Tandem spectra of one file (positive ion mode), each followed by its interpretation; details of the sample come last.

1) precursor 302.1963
267.159 <100.0> C15H23O4+, 209.117 <83.5> C12H17O3+, 249.149 <24.6> C15H21O3+, 180.102 <21.7>, 268.162 <17.8>, 132.029 <16.2>,
285.123 <14.9>, 99.044 <12.0> C5H7O2+, 167.107 <11.9> C10H15O2+, 210.121 <10.3>, 97.065 <10.2> C6H9O+, 251.164 <9.8>,
191.107 <8.9> C12H15O2+, 123.081 <8.6> C8H11O+, 121.101 <8.3>, 231.138 <8.2> C15H19O2+, 101.060 <7.8> C5H9O2+, 149.096 <7.4> C10H13O+,
257.128 <6.9>, 258.112 <6.6>, 189.128 <6.2> C13H17O+, 207.138 <5.9> C13H19O2+
Assignment: C15H28NO5+; most likely C15H24O5 as [M+NH4]+. No structure assigned. RT 178 s.

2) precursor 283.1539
99.044 <100.0> C5H7O2+, 71.049 <33.4> C4H7O+, 139.076 <25.5> C8H11O2+, 283.153 <23.7> precursor, 97.065 <22.7> C6H9O+, 183.102 <17.1> C10H15O3+,
165.091 <16.7> C10H13O2+, 125.060 <14.7> C7H9O2+, 137.096 <12.5> C9H13O+, 95.086 <11.6> C7H11+, 123.081 <10.6> C8H11O+, 101.060 <10.5> C5H9O2+,
109.065 <10.2> C7H9O+, 207.102 <9.7> C12H15O3+, 111.081 <9.2> C7H11O+, 93.070 <8.5> C7H9+, 81.070 <7.7> C6H9+, 107.086 <7.7> C8H11+,
249.112 <7.4> C14H17O4+, 113.964 <7.4>, 135.081 <7.2> C9H11O+, 95.049 <6.7> C6H7O+
Assignment: Composition C15H23O5+; not identified further. RT 179 s.

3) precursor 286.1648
269.138 <100.0> C14H21O5+, 125.060 <98.8> C7H9O2+, 251.128 <82.0> C14H19O4+, 209.118 <37.9> C12H17O3+, 127.076 <30.7> C7H11O2+, 101.060 <20.6> C5H9O2+,
147.117 <17.4> C11H15+, 270.142 <15.0>, 233.117 <14.6> C14H17O3+, 252.131 <13.6>, 139.076 <13.4> C8H11O2+, 111.081 <12.1> C7H11O+,
205.123 <10.7> C13H17O2+, 143.107 <10.1> C8H15O2+, 95.086 <9.3> C7H11+, 97.065 <9.2> C6H9O+, 123.081 <9.0> C8H11O+, 129.055 <8.9> C6H9O3+,
107.086 <8.3> C8H11+, 215.107 <8.1> C14H15O2+, 113.060 <7.9> C6H9O2+, 126.063 <7.8>
Assignment: C14H24NO5+; most likely C14H20O5 as [M+NH4]+. No structure assigned. RT 180 s.

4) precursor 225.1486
207.138 <100.0> C13H19O2+, 99.043 <28.3> C5H7O2+, 149.096 <27.7> C10H13O+, 137.096 <26.6> C9H13O+, 189.091 <21.1>, 123.081 <15.6> C8H11O+,
208.142 <14.8>, 189.128 <14.6> C13H17O+, 165.127 <14.1> C11H17O+, 225.148 <12.7> precursor, 71.049 <12.6> C4H7O+, 109.101 <12.5> C8H13+,
107.085 <12.1> C8H11+, 194.118 <12.0>, 161.096 <11.3> C11H13O+, 133.101 <10.9> C10H13+, 119.086 <10.5> C9H11+, 167.107 <10.5> C10H15O2+,
207.102 <10.1>, 121.101 <10.1>, 109.064 <9.5> C7H9O+, 147.117 <9.4> C11H15+
Assignment: Composition C13H21O3+; not identified further. RT 181 s.

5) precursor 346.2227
211.133 <100.0> C12H19O3+, 153.091 <89.2> C9H13O2+, 99.044 <80.9> C5H7O2+, 293.175 <79.6> C17H25O4+, 311.185 <50.0> C17H27O5+, 175.107 <46.2>,
209.117 <46.2>, 129.102 <43.6>, 107.086 <39.7> C8H11+, 125.096 <36.7> C8H13O+, 183.102 <36.3> C10H15O3+, 283.154 <33.8> C15H23O5+,
171.102 <32.9> C9H15O3+, 123.081 <31.1> C8H11O+, 193.123 <30.2>, 125.060 <28.7> C7H9O2+, 127.076 <28.7> C7H11O2+, 143.107 <28.1> C8H15O2+,
229.143 <27.4> C12H21O4+, 95.086 <27.1> C7H11+, 275.164 <26.8> C17H23O3+, 93.070 <26.7> C7H9+
Assignment: Composition C17H32NO6+; not identified further. RT 182 s.

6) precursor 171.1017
97.101 <100.0> C7H13+, 55.055 <91.2> C4H7+, 83.086 <56.9> C6H11+, 125.096 <28.8> C8H13O+, 107.086 <23.2> C8H11+, 79.054 <18.6> C6H7+,
81.070 <17.7> C6H9+, 67.055 <15.8> C5H7+, 69.070 <15.1> C5H9+, 69.034 <9.3> C4H5O+, 55.018 <7.8> C3H3O+, 98.105 <7.6>,
93.070 <5.7> C7H9+, 83.049 <5.7> C5H7O+, 84.089 <4.4>, 56.058 <4.3>, 135.081 <3.4>, 111.081 <3.2>,
100.112 <3.2>
Assignment: Composition C9H15O3+; not identified further. RT 182 s.

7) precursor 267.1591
99.044 <100.0> C5H7O2+, 209.118 <79.3> C12H17O3+, 249.149 <36.1> C15H21O3+, 267.159 <28.3> precursor, 127.076 <26.9> C7H11O2+, 231.138 <26.0> C15H19O2+,
191.107 <26.0> C12H15O2+, 149.096 <25.7> C10H13O+, 123.081 <22.5> C8H11O+, 189.128 <22.5> C13H17O+, 71.049 <20.8> C4H7O+, 125.060 <20.3> C7H9O2+,
69.034 <19.9> C4H5O+, 167.107 <19.6> C10H15O2+, 107.086 <19.4> C8H11+, 109.065 <19.0> C7H9O+, 173.096 <18.7> C12H13O+, 121.101 <15.5>,
145.101 <15.2> C11H13+, 207.138 <15.2> C13H19O2+, 111.081 <15.0> C7H11O+, 119.086 <14.9> C9H11+
Assignment: Composition C15H23O4+; not identified further. RT 186 s.

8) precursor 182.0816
164.071 <100.0> C9H10NO2+, 136.076 <82.4> C8H10NO+, 113.964 <43.3>, 141.959 <10.7>, 165.074 <10.6>, 123.081 <10.0> C8H11O+,
131.975 <7.2>, 137.079 <6.9>, 159.969 <4.9>, 72.937 <4.7>, 95.086 <3.1>
Assignment: C9H12NO3+; most likely C9H11NO3 as [M+H]+. No structure assigned. RT 186 s.

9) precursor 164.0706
136.076 <100.0> C8H10NO+, 164.071 <30.5> precursor, 123.081 <11.0>, 137.079 <8.2>, 119.086 <8.0>, 107.086 <5.2>,
147.081 <5.0>, 147.117 <4.9>, 93.070 <4.9> C7H9+, 91.054 <4.8> C7H7+, 121.101 <4.6>, 95.086 <4.2>,
120.081 <3.8>, 81.070 <3.6>, 131.050 <3.1>
Assignment: Composition C9H10NO2+; not identified further. RT 187 s.
Ranked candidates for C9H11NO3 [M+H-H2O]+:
Tyrosine, NC(Cc1ccc(O)cc1)C(=O)O 0.15
2-(2-imino-6-oxocyclohexylidene)propanoic acid, CC(C(=O)O)=C1C(=N)CCCC1=O 0.05
CC(=O)c1c(CO)cnc(C)c1O 0.04
3-Hydroxyphenylalanine, NC(Cc1cccc(O)c1)C(=O)O 0.03
something else 0.73

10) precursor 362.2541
291.196 <100.0> C18H27O3+, 137.060 <93.9> C8H9O2+, 309.206 <77.9> C18H29O4+, 99.044 <77.1> C5H7O2+, 81.070 <76.8> C6H9+, 93.070 <69.1> C7H9+,
107.086 <65.9> C8H11+, 125.096 <62.4> C8H13O+, 59.050 <60.4> C3H7O+, 127.076 <57.7> C7H11O2+, 95.086 <56.5> C7H11+, 109.065 <52.6> C7H9O+,
123.081 <50.6> C8H11O+, 97.065 <46.5> C6H9O+, 121.101 <46.3>, 95.049 <44.2> C6H7O+, 83.049 <43.3> C5H7O+, 85.065 <40.8> C5H9O+,
137.096 <40.1> C9H13O+, 163.075 <39.6> C10H11O2+, 105.070 <39.2> C8H9+, 147.117 <38.9> C11H15+
Assignment: C18H36NO6+; most likely C18H32O6 as [M+NH4]+. No structure assigned. RT 187 s.
Ranked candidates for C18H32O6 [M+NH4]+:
delta14-9-PhytoF, CCC(O)C=CC(O)C1CC(O)C(CCCCCCCC(=O)O)O1 0.10
delta14-10-PhytoF, CCC(O)C=CC1OC(C(O)CCCCCCCC(=O)O)CC1O 0.09
something else 0.81

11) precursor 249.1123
249.112 <100.0> precursor, 159.080 <23.8> C11H11O+, 187.076 <18.7> C12H11O2+, 131.086 <13.7> C10H11+, 204.078 <10.0> C12H12O3+•, 189.091 <9.3> C12H13O2+,
129.070 <7.9> C10H9+, 231.102 <7.3> C14H15O3+, 161.096 <6.7> C11H13O+, 157.065 <5.8> C11H9O+, 171.081 <5.4> C12H11O+, 221.117 <3.5> C13H17O3+,
143.086 <3.2> C11H11+, 216.078 <3.0> C13H12O3+•, 133.101 <2.8> C10H13+, 170.073 <2.7> C12H10O+•, 160.084 <2.6>, 144.057 <2.6> C10H8O+•,
199.076 <2.5> C13H11O2+, 145.065 <2.5> C10H9O+, 188.078 <2.2>, 141.070 <2.2> C11H9+
Assignment: Composition C14H17O4+; not identified further. RT 188 s.

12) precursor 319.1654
166.086 <100.0> C9H12NO2+, 148.076 <92.4> C9H10NO+, 194.082 <47.1> C10H12NO3+, 273.160 <30.1> C16H21N2O2+, 301.155 <16.1> C17H21N2O3+, 167.090 <10.3>,
149.079 <7.7>, 195.085 <5.6>, 274.163 <5.6>, 124.076 <4.0> C7H10NO+, 176.071 <3.7>, 231.149 <3.6>,
319.165 <3.4> precursor, 302.158 <3.1>, 291.170 <3.0>
Assignment: C17H23N2O4+; most likely C17H22N2O4 as [M+H]+. No structure assigned. RT 192 s.

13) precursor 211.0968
149.060 <100.0> C9H9O2+, 105.034 <62.5> C7H5O+, 150.063 <10.9>, 106.037 <5.0>
Assignment: C11H15O4+; most likely C11H14O4 as [M+H]+. No structure assigned. RT 192 s.
Ranked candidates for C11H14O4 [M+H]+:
2-(2-Hydroxyethoxy)ethyl benzoate, O=C(OCCOCCO)c1ccccc1 0.60
something else 0.40

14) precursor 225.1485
111.044 <100.0> C6H7O2+, 163.112 <77.3> C11H15O+, 181.123 <69.6> C11H17O2+, 191.107 <47.1> C12H15O2+, 153.128 <45.6> C10H17O+, 83.049 <33.4> C5H7O+,
111.081 <32.1> C7H11O+, 99.044 <31.3> C5H7O2+, 135.117 <29.9> C10H15+, 109.101 <26.5> C8H13+, 145.101 <26.3> C11H13+, 67.055 <24.8> C5H7+,
149.096 <23.4> C10H13O+, 107.086 <21.3> C8H11+, 121.101 <20.1>, 93.070 <17.8> C7H9+, 173.096 <15.3> C12H13O+, 119.086 <14.0> C9H11+,
81.070 <13.9> C6H9+, 131.086 <12.4> C10H11+, 71.049 <12.2> C4H7O+, 97.065 <12.2> C6H9O+
Assignment: Composition C13H21O3+; not identified further. RT 194 s.

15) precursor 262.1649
227.128 <100.0> C12H19O4+, 191.107 <90.7> C12H15O2+, 181.122 <56.8> C11H17O2+, 209.117 <47.8> C12H17O3+, 163.112 <45.0> C11H15O+, 111.044 <36.2> C6H7O2+,
109.101 <16.0> C8H13+, 228.131 <14.1>, 153.128 <13.6> C10H17O+, 192.110 <12.5>, 173.096 <10.4> C12H13O+, 67.055 <8.5> C5H7+,
145.101 <8.2> C11H13+, 135.117 <7.7> C10H15+, 147.117 <7.5> C11H15+, 182.126 <7.5>, 210.121 <7.2>, 111.081 <5.9> C7H11O+,
164.115 <5.5>, 121.101 <5.2>, 83.049 <4.3> C5H7O+, 149.096 <4.1> C10H13O+
Assignment: C12H24NO5+; most likely C12H20O5 as [M+NH4]+. No structure assigned. RT 194 s.
Ranked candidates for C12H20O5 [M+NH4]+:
4-Oxododecanedioic acid, O=C(O)CCCCCCCC(=O)CCC(=O)O 0.30
6-Oxododecanedioic acid, O=C(O)CCCCCC(=O)CCCCC(=O)O 0.04
something else 0.66

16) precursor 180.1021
180.102 <100.0> precursor, 134.097 <80.0> C9H12N+, 162.091 <59.9> C10H12NO+, 99.044 <26.8> C5H7O2+, 111.968 <21.6>, 121.101 <15.6>,
93.070 <11.6> C7H9+, 57.034 <10.4> C3H5O+, 111.081 <9.2> C7H11O+, 163.112 <8.8>, 135.081 <7.8> C9H11O+, 135.117 <7.6>,
123.081 <7.6> C8H11O+, 135.100 <7.1>, 85.029 <7.0> C4H5O2+, 163.075 <6.9> C10H11O2+, 107.086 <6.8> C8H11+, 163.095 <6.6>,
120.081 <6.5> C8H10N+, 79.054 <5.8> C6H7+, 164.071 <5.5> C9H10NO2+, 83.049 <5.5> C5H7O+
Assignment: Composition C10H14NO2+; not identified further. RT 197 s.

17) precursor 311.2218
125.096 <100.0> C8H13O+, 107.086 <99.5> C8H11+, 127.112 <93.1> C8H15O+, 99.044 <81.8> C5H7O2+, 93.070 <77.4> C7H9+, 109.101 <66.6> C8H13+,
123.081 <65.5> C8H11O+, 133.101 <64.4> C10H13+, 155.107 <62.2> C9H15O2+, 275.200 <60.3> C18H27O2+, 189.128 <59.0>, 95.086 <53.7> C7H11+,
81.070 <53.1> C6H9+, 147.117 <52.6> C11H15+, 71.049 <52.1> C4H7O+, 99.080 <51.9> C6H11O+, 121.101 <51.9>, 225.112 <51.3> C12H17O4+,
119.086 <48.9> C9H11+, 149.096 <48.8> C10H13O+, 137.096 <48.4> C9H13O+, 105.070 <47.5> C8H9+
Assignment: Composition C18H31O4+; not identified further. RT 197 s.

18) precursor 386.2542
211.133 <100.0> C12H19O3+, 99.044 <70.8> C5H7O2+, 153.091 <67.5> C9H13O2+, 257.081 <48.1>, 193.123 <44.0> C12H17O2+, 109.065 <43.1> C7H9O+,
127.076 <34.5> C7H11O2+, 125.096 <34.1> C8H13O+, 107.086 <32.8> C8H11+, 93.070 <29.6> C7H9+, 183.102 <29.0> C10H15O3+, 333.206 <28.4> C20H29O4+,
351.216 <28.1> C20H31O5+, 165.091 <28.0> C10H13O2+, 95.086 <27.9> C7H11+, 133.102 <27.7> C10H13+, 101.060 <26.4> C5H9O2+, 135.081 <23.3> C9H11O+,
175.112 <23.1> C12H15O+, 123.081 <22.9> C8H11O+, 141.091 <22.1> C8H13O2+, 111.081 <21.6> C7H11O+
Assignment: C20H36NO6+; most likely C20H32O6 as [M+NH4]+. No structure assigned. RT 207 s.

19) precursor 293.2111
107.086 <100.0> C8H11+, 127.112 <77.8> C8H15O+, 125.096 <69.9> C8H13O+, 105.070 <67.1> C8H9+, 123.081 <65.9> C8H11O+, 193.159 <62.5> C13H21O+,
175.148 <57.2> C13H19+, 133.101 <49.1> C10H13+, 155.107 <46.3> C9H15O2+, 95.086 <45.7> C7H11+, 81.070 <43.7> C6H9+, 71.049 <43.2> C4H7O+,
149.096 <42.0> C10H13O+, 119.086 <41.0> C9H11+, 274.217 <40.5>, 189.128 <40.2> C13H17O+, 168.102 <39.5>, 121.101 <37.7>,
99.044 <36.9> C5H7O2+, 93.070 <36.7> C7H9+, 151.112 <36.2> C10H15O+, 109.101 <35.5> C8H13+
Assignment: Composition C18H29O3+; not identified further. RT 209 s.

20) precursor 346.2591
311.222 <100.0> C18H31O4+, 211.170 <95.4> C13H23O2+, 193.159 <64.8>, 293.211 <53.1> C18H29O3+, 127.112 <43.6> C8H15O+, 275.201 <37.8> C18H27O2+,
107.086 <36.0> C8H11+, 155.107 <34.6> C9H15O2+, 59.050 <31.5> C3H7O+, 175.148 <30.6> C13H19+, 109.101 <24.3> C8H13+, 125.096 <23.3> C8H13O+,
312.225 <23.0>, 105.070 <19.9> C8H9+, 123.081 <18.1> C8H11O+, 189.128 <17.3> C13H17O+, 85.065 <16.9> C5H9O+, 151.112 <16.3> C10H15O+,
93.070 <15.4> C7H9+, 212.173 <15.4>, 133.102 <13.7> C10H13+, 169.122 <13.3> C10H17O2+
Assignment: C18H36NO5+; most likely C18H32O5 as [M+NH4]+. No structure assigned. RT 212 s.

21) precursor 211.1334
149.060 <100.0> C9H9O2+, 147.117 <80.6> C11H15+, 105.034 <64.6> C7H5O+, 81.070 <52.3> C6H9+, 119.086 <39.4> C9H11+, 105.070 <35.1> C8H9+,
123.117 <26.8> C9H15+, 157.101 <26.0> C12H13+, 91.054 <23.9> C7H7+, 133.102 <23.4> C10H13+, 121.101 <23.2>, 175.112 <21.1> C12H15O+,
135.117 <20.4> C10H15+, 107.086 <18.6> C8H11+, 67.055 <17.2> C5H7+, 95.086 <16.4> C7H11+, 165.128 <15.7> C11H17O+, 99.044 <15.4> C5H7O2+,
97.065 <14.1> C6H9O+, 175.148 <12.7>, 93.070 <12.1> C7H9+, 150.063 <12.0>
Assignment: Composition C12H19O3+; not identified further. RT 218 s.

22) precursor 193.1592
135.117 <100.0> C10H15+, 175.148 <40.8> C13H19+, 133.102 <38.7> C10H13+, 107.086 <26.1> C8H11+, 119.086 <20.2> C9H11+, 93.070 <19.1> C7H9+,
193.159 <17.2> precursor, 136.121 <13.0>, 105.070 <7.9> C8H9+, 81.070 <7.7> C6H9+, 147.117 <7.7> C11H15+, 95.086 <7.5> C7H11+,
176.152 <6.4>, 89.060 <5.2>, 137.096 <5.1> C9H13O+, 123.117 <4.8> C9H15+, 134.105 <4.5>, 121.101 <3.7>,
175.112 <3.7>, 71.049 <3.7>, 109.101 <3.6>, 91.054 <3.4>
Assignment: C13H21O+; most likely C13H20O as [M+H]+. No structure assigned. RT 219 s.
Ranked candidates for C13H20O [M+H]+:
Ionone, CC(=O)C=CC1C(C)=CCCC1(C)C 0.10
1-(3-methyl-6-prop-1-en-2-ylcyclohex-2-en-1-yl)propan-2-one, C=C(C)C1CCC(C)=CC1CC(C)=O 0.05
pseudoionone, CC(=O)C=CC=C(C)CCC=C(C)C 0.04
something else 0.81

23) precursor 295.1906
209.118 <100.0> C12H17O3+, 125.060 <35.5> C7H9O2+, 95.086 <29.4> C7H11+, 121.101 <28.5>, 127.112 <28.0> C8H15O+, 107.086 <19.4> C8H11+,
163.112 <18.4> C11H15O+, 93.070 <18.2> C7H9+, 109.065 <18.0> C7H9O+, 191.107 <17.0> C12H15O2+, 210.121 <16.9>, 135.117 <16.4> C10H15+,
123.081 <16.0> C8H11O+, 81.070 <15.4> C6H9+, 71.049 <15.0> C4H7O+, 181.123 <14.4> C11H17O2+, 133.102 <14.1> C10H13+, 109.101 <13.9> C8H13+,
145.101 <13.8> C11H13+, 125.096 <12.9> C8H13O+, 119.086 <12.3> C9H11+, 105.070 <12.2> C8H9+
Assignment: C17H27O4+; most likely C17H26O4 as [M+H]+. No structure assigned. RT 219 s.

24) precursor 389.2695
149.024 <100.0> C8H5O3+, 353.248 <31.7> C24H33O2+, 107.086 <30.1> C8H11+, 125.096 <30.1> C8H13O+, 83.086 <25.7> C6H11+, 81.070 <21.5> C6H9+,
93.070 <20.0> C7H9+, 373.222 <19.7>, 111.081 <19.0> C7H11O+, 97.101 <17.7> C7H13+, 95.086 <17.3> C7H11+, 325.253 <16.8> C23H33O+,
245.138 <16.8>, 213.164 <16.3> C16H21+, 145.102 <16.1> C11H13+, 371.258 <15.8> C24H35O3+, 147.117 <15.1> C11H15+, 109.101 <14.8> C8H13+,
121.101 <14.6>, 71.086 <14.1> C5H11+, 133.101 <13.9> C10H13+, 159.117 <13.4> C12H15+
Assignment: Best ion formula, uncertain: C24H37O4+. RT 220 s.

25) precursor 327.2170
149.060 <100.0> C9H9O2+, 145.050 <22.5> C6H9O4+, 193.123 <19.4> C12H17O2+, 163.112 <15.7> C11H15O+, 125.096 <15.4> C8H13O+, 291.195 <14.1> C18H27O3+,
95.086 <13.9> C7H11+, 83.049 <13.4> C5H7O+, 99.044 <12.0> C5H7O2+, 109.101 <11.8> C8H13+, 107.086 <11.7> C8H11+, 133.102 <11.7> C10H13+,
151.112 <11.6> C10H15O+, 93.070 <11.6> C7H9+, 149.096 <11.4> C10H13O+, 81.070 <11.3> C6H9+, 293.175 <11.0> C17H25O4+, 121.101 <10.7>,
123.081 <10.5> C8H11O+, 153.091 <9.8> C9H13O2+, 211.133 <9.5> C12H19O3+, 109.065 <9.4> C7H9O+
Assignment: Composition C18H31O5+; not identified further. RT 221 s.

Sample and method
Species: Homo sapiens
MS platform: Q Exactive
Study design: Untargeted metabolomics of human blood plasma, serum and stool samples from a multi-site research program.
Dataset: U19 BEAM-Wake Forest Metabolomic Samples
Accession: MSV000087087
